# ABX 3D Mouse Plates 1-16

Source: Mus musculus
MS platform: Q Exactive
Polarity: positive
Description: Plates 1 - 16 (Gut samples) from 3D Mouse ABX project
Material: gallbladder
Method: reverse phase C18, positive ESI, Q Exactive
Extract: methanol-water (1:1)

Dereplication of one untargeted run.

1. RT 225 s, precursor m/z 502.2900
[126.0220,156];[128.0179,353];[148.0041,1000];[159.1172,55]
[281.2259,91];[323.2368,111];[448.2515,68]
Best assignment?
Unknown.

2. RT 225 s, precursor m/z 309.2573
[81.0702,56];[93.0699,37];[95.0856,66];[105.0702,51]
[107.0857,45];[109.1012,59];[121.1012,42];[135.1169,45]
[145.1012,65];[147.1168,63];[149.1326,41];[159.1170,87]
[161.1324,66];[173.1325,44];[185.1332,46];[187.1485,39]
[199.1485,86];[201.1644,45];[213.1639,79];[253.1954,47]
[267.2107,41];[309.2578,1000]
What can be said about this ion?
Composition C23H33+; not identified further. May be an in-source fragment.
Fragment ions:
  309.2578 precursor
  267.2107 C20H27+
  253.1954 C19H25+
  213.1639 C16H21+
  201.1644 C15H21+
  199.1485 C15H19+
  187.1485 C14H19+
  185.1332 C14H17+
  173.1325 C13H17+
  161.1324 C12H17+
  159.1170 C12H15+
  149.1326 C11H17+
  147.1168 C11H15+
  145.1012 C11H13+
  135.1169 C10H15+
  121.1012 C9H13+
  109.1012 C8H13+
  107.0857 C8H11+
  105.0702 C8H9+
  95.0856 C7H11+
  93.0699 C7H9+
  81.0702 C6H9+

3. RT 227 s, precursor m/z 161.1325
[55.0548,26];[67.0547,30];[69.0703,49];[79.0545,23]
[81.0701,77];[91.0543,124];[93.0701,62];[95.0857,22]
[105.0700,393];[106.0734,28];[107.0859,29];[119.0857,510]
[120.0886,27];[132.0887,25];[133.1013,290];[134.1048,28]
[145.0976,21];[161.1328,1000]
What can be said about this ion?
Composition C12H17+; not identified further.
Fragment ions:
  161.1328 precursor
  133.1013 C10H13+
  119.0857 C9H11+
  107.0859 C8H11+
  105.0700 C8H9+
  95.0857 C7H11+
  93.0701 C7H9+
  91.0543 C7H7+
  81.0701 C6H9+
  79.0545 C6H7+
  69.0703 C5H9+
  67.0547 C5H7+
  55.0548 C4H7+
